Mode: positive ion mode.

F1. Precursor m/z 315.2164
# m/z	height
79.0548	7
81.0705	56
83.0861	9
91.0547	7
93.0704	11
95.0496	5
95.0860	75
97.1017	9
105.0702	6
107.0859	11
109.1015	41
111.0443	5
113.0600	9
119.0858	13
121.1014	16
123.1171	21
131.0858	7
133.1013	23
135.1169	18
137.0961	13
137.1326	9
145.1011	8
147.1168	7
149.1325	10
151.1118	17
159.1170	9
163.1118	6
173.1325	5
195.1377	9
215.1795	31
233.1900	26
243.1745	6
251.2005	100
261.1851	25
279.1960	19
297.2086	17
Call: Likely formula C17H30O5 ([M+H]+, ion C17H31O5+). Class: Fatty Acyls. Observed at 531 s.
Assigned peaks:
- 79.0548 C6H7+
- 81.0705 C6H9+
- 83.0861 C6H11+
- 91.0547 C7H7+
- 93.0704 C7H9+
- 95.0496 C6H7O+
- 95.0860 C7H11+
- 97.1017 C7H13+
- 105.0702 C8H9+
- 107.0859 C8H11+
- 109.1015 C8H13+
- 111.0443 C6H7O2+
- 113.0600 C6H9O2+
- 119.0858 C9H11+
- 123.1171 C9H15+
- 131.0858 C10H11+
- 135.1169 C10H15+
- 137.0961 C9H13O+
- 137.1326 C10H17+
- 145.1011 C11H13+
- 147.1168 C11H15+
- 149.1325 C11H17+
- 151.1118 C10H15O+
- 159.1170 C12H15+
- 163.1118 C11H15O+
- 173.1325 C13H17+
- 195.1377 C12H19O2+
- 215.1795 C16H23+
- 233.1900 C16H25O+ loss of CH6O4
- 243.1745 C17H23O+ loss of H8O4
- 251.2005 C16H27O2+ loss of CH2O2 + H2O
- 261.1851 C17H25O2+ loss of 3 H2O
- 279.1960 C17H27O3+ loss of 2 H2O

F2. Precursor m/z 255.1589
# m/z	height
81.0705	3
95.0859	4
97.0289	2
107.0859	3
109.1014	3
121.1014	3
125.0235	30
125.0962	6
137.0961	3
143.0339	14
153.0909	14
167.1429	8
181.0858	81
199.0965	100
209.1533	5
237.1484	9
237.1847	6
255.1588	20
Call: The ion is C14H23O4+. Observed at 535 s.
Assigned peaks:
- 125.0235 C6H5O3+
- 125.0962 C8H13O+
- 143.0339 C6H7O4+
- 153.0909 C9H13O2+
- 167.1429 C11H19O+ loss of C3H4O3
- 181.0858 C10H13O3+ loss of C4H10O
- 199.0965 C10H15O4+ loss of C4H8
- 209.1533 C13H21O2+ loss of CH2O2
- 237.1484 C14H21O3+ loss of H2O
- 255.1588 precursor

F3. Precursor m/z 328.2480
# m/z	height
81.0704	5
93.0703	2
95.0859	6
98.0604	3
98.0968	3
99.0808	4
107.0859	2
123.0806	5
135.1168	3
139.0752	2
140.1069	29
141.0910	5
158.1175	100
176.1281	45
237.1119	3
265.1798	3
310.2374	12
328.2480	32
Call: C18H33NO4, [M+H]+: CC(C)CC1NC(=O)CCCCCCCC(C)OC(=O)CC1O or an isomer (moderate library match). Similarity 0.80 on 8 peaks. Observed at 536 s.
Assigned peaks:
- 107.0859 C8H11+
- 123.0806 C8H11O+
- 135.1168 C10H15+
- 140.1069 C8H14NO+
- 158.1175 C8H16NO2+
- 176.1281 C8H18NO3+
- 310.2374 C18H32NO3+ loss of H2O
- 328.2480 precursor

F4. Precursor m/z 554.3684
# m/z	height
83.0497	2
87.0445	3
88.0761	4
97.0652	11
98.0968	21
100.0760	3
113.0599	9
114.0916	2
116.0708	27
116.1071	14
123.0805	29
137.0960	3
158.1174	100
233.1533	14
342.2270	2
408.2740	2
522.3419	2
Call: The ion is C30H52NO8+. Class: Organooxygen compounds. Observed at 536 s.
Assigned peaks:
- 88.0761 C4H10NO+
- 97.0652 C6H9O+
- 98.0968 C6H12N+
- 113.0599 C6H9O2+
- 116.0708 C5H10NO2+
- 116.1071 C6H14NO+
- 123.0805 C8H11O+
- 158.1174 C8H16NO2+
- 233.1533 C15H21O2+

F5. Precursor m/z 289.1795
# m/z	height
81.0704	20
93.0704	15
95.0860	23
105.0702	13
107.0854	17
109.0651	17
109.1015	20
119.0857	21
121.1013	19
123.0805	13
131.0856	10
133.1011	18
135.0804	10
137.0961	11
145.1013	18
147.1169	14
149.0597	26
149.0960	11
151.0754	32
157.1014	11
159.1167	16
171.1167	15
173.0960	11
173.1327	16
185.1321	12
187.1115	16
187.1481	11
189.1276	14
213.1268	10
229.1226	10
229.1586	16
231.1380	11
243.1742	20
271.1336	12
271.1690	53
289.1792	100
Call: The ion is C18H25O3+. Observed at 538 s.
Assigned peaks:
- 81.0704 C6H9+
- 93.0704 C7H9+
- 95.0860 C7H11+
- 105.0702 C8H9+
- 107.0854 C8H11+
- 109.0651 C7H9O+
- 109.1015 C8H13+
- 119.0857 C9H11+
- 123.0805 C8H11O+
- 131.0856 C10H11+
- 135.0804 C9H11O+
- 137.0961 C9H13O+
- 145.1013 C11H13+
- 147.1169 C11H15+
- 149.0597 C9H9O2+
- 149.0960 C10H13O+
- 151.0754 C9H11O2+
- 157.1014 C12H13+
- 159.1167 C12H15+
- 171.1167 C13H15+
- 173.0960 C12H13O+
- 173.1327 C13H17+
- 185.1321 C14H17+
- 187.1115 C13H15O+
- 187.1481 C14H19+
- 189.1276 C13H17O+
- 213.1268 C15H17O+ loss of C3H8O2
- 229.1226 C15H17O2+ loss of C3H8O
- 229.1586 C16H21O+ loss of C2H4O2
- 231.1380 C15H19O2+ loss of C3H6O
- 243.1742 C17H23O+ loss of CH2O2
- 271.1690 C18H23O2+ loss of H2O
- 289.1792 precursor

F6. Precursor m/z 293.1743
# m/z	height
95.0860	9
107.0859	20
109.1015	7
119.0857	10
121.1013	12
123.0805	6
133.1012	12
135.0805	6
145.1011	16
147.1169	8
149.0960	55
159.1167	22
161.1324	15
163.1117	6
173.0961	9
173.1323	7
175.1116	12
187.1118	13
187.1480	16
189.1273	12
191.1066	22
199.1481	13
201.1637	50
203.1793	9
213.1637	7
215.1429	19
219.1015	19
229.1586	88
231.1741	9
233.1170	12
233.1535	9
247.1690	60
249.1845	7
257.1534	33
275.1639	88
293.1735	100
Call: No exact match. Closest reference: parthenolide, C=C1C(=O)OC2C1CCC(C)=CCCC1(C)OC21 ([M+H]+ 249.1485), shifted by +44.0262 (+C2H4O). (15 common, 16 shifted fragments) Formula C17H24O4, [M+H]+. The formula is firmer than the structure. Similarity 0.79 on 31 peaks. Observed at 539 s.
Assigned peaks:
- 95.0860 C7H11+
- 107.0859 C8H11+
- 109.1015 C8H13+
- 119.0857 C9H11+
- 123.0805 C8H11O+
- 135.0805 C9H11O+
- 145.1011 C11H13+
- 147.1169 C11H15+
- 149.0960 C10H13O+
- 159.1167 C12H15+
- 161.1324 C12H17+
- 163.1117 C11H15O+
- 173.0961 C12H13O+
- 175.1116 C12H15O+
- 187.1118 C13H15O+
- 187.1480 C14H19+
- 189.1273 C13H17O+
- 191.1066 C12H15O2+
- 215.1429 C15H19O+ loss of C2H6O3
- 219.1015 C13H15O3+ loss of C4H10O
- 229.1586 C16H21O+ loss of CH2O2 + H2O
- 231.1741 C16H23O+ loss of CH2O3
- 233.1170 C14H17O3+ loss of C3H8O
- 233.1535 C15H21O2+ loss of C2H4O2
- 247.1690 C16H23O2+ loss of CH2O2
- 257.1534 C17H21O2+ loss of 2 H2O
- 275.1639 C17H23O3+ loss of H2O
- 293.1735 precursor

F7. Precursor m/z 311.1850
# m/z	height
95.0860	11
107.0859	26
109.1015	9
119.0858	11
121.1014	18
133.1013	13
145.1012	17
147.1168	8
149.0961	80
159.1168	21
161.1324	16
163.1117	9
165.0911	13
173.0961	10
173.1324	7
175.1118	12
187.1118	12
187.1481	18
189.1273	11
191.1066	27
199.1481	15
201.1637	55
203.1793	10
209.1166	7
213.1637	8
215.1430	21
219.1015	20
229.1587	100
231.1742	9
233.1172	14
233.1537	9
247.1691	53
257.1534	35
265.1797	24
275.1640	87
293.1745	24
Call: The ion is C17H27O5+. Observed at 540 s.
Assigned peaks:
- 95.0860 C7H11+
- 107.0859 C8H11+
- 109.1015 C8H13+
- 119.0858 C9H11+
- 145.1012 C11H13+
- 147.1168 C11H15+
- 149.0961 C10H13O+
- 159.1168 C12H15+
- 161.1324 C12H17+
- 163.1117 C11H15O+
- 165.0911 C10H13O2+
- 173.1324 C13H17+
- 175.1118 C12H15O+
- 187.1481 C14H19+
- 189.1273 C13H17O+
- 191.1066 C12H15O2+
- 199.1481 C15H19+
- 201.1637 C15H21+
- 203.1793 C15H23+
- 209.1166 C12H17O3+
- 213.1637 C16H21+ loss of CH6O5
- 215.1430 C15H19O+ loss of C2H8O4
- 229.1587 C16H21O+ loss of CH6O4
- 231.1742 C16H23O+ loss of CH4O4
- 233.1172 C14H17O3+ loss of C3H10O2
- 233.1537 C15H21O2+ loss of C2H6O3
- 247.1691 C16H23O2+ loss of CH2O2 + H2O
- 257.1534 C17H21O2+ loss of 3 H2O
- 265.1797 C16H25O3+ loss of CH2O2
- 275.1640 C17H23O3+ loss of 2 H2O
- 293.1745 C17H25O4+ loss of H2O

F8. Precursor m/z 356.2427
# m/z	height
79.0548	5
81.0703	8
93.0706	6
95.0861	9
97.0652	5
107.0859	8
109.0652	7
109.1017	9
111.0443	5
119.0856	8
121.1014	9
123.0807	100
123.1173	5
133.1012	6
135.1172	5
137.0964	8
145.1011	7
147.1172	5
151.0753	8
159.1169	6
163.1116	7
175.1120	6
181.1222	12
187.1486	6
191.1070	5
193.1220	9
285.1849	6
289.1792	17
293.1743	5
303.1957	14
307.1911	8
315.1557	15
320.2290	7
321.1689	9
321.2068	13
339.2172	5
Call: Likely formula C19H30O5 ([M+NH4]+, ion C19H34NO5+). Observed at 540 s.
Assigned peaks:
- 79.0548 C6H7+
- 81.0703 C6H9+
- 93.0706 C7H9+
- 95.0861 C7H11+
- 97.0652 C6H9O+
- 107.0859 C8H11+
- 109.0652 C7H9O+
- 109.1017 C8H13+
- 111.0443 C6H7O2+
- 119.0856 C9H11+
- 123.0807 C8H11O+
- 123.1173 C9H15+
- 135.1172 C10H15+
- 137.0964 C9H13O+
- 145.1011 C11H13+
- 147.1172 C11H15+
- 151.0753 C9H11O2+
- 159.1169 C12H15+
- 163.1116 C11H15O+
- 175.1120 C12H15O+
- 181.1222 C11H17O2+
- 187.1486 C14H19+
- 191.1070 C12H15O2+
- 193.1220 C12H17O2+
- 285.1849 C19H25O2+ loss of H9NO3
- 293.1743 C17H25O4+ loss of C2H9NO
- 303.1957 C19H27O3+ loss of 2 H2O + NH3
- 307.1911 C18H27O4+ loss of CH7NO
- 321.2068 C19H29O4+ loss of H2O + NH3
- 339.2172 C19H31O5+ loss of NH3

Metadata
Source given for the study: environmental samples
Instrument: Q Exactive
Study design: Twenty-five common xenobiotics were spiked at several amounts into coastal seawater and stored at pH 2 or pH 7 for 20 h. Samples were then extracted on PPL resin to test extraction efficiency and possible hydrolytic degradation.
Run details: setting: coastal seawater pier; dose: 100 ng; material: seawater extracted on PPL resin; time: 20 h; storage ph: 7; treatment: xenobiotic mix spike
Dataset: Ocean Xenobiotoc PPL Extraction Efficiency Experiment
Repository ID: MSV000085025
